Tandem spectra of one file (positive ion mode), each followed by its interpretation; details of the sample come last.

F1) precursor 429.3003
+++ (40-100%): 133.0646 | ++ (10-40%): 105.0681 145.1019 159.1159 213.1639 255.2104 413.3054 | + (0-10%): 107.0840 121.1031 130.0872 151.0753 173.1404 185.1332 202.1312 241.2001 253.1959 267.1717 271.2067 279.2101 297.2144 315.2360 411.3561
The ion is C27H41O4+. Observed at 5.2 min.
Fragment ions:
m/z 279.2101 C21H27+ (C6H14O4 lost)
m/z 271.2067 C19H27O+ (C8H14O3 lost)
m/z 255.2104 C19H27+ (C8H14O4 lost)
m/z 253.1959 C19H25+ (C8H16O4 lost)
m/z 213.1639 C16H21+
m/z 185.1332 C14H17+
m/z 151.0753 C9H11O2+
m/z 145.1019 C11H13+
m/z 133.0646 C9H9O+

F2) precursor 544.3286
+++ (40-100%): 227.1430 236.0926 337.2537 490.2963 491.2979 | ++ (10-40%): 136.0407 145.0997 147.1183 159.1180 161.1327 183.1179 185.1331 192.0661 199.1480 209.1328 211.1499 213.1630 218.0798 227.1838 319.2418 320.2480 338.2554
Likely formula C31H45NO7 ([M+H]+, ion C31H46NO7+). Class: Steroids and steroid derivatives. Observed at 5.1 min.
Fragment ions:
m/z 490.2963 C31H40NO4+ (3 H2O lost)
m/z 337.2537 C24H33O+
m/z 319.2418 C24H31+
m/z 236.0926 C12H14NO4+
m/z 227.1430 C16H19O+
m/z 209.1328 C16H17+
m/z 199.1480 C15H19+
m/z 192.0661 C10H10NO3+
m/z 185.1331 C14H17+
m/z 183.1179 C14H15+
m/z 161.1327 C12H17+
Ranked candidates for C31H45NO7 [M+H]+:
CC(CCC(=O)Nc1ccc(O)c(C(=O)O)c1)C1CCC2C3C(O)CC4CC(O)CCC4(C)C3CC(O)C12C (in silico): 0.19
none of these: 0.81

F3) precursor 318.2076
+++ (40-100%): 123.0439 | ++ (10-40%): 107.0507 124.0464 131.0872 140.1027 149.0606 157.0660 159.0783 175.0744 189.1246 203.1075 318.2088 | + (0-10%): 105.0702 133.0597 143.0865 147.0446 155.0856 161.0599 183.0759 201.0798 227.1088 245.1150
The ion is C19H28NO3+. Observed at 4.8 min.
Fragment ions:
m/z 318.2088 precursor
m/z 203.1075 C13H15O2+ (C6H13NO lost)
m/z 161.0599 C10H9O2+ (C9H19NO lost)
m/z 155.0856 C12H11+ (C7H17NO3 lost)
m/z 149.0606 C9H9O2+ (C10H19NO lost)
m/z 147.0446 C9H7O2+ (C10H21NO lost)
m/z 143.0865 C11H11+ (C8H17NO3 lost)
m/z 123.0439 C7H7O2+ (C12H21NO lost)
m/z 105.0702 C8H9+

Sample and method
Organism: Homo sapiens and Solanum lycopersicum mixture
Acquired on: maXis
Study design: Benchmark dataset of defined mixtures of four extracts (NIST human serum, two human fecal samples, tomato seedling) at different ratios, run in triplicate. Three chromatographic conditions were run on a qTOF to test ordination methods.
Preparation in this study: Extraction in 70/30 MeOH/water, Oasis HLB SPE, resuspension with amitriptyline internal standard. UHPLC on Kinetex C18 or C18 polar columns, Maxis II qTOF, positive mode, triplicate injections.
Run details: material: mixture of human serum (NIST SRM 1950), human fecal extracts and tomato seedling extract; extract: 70/30 methanol/water, SPE Oasis HLB; serum percent: 0
Title: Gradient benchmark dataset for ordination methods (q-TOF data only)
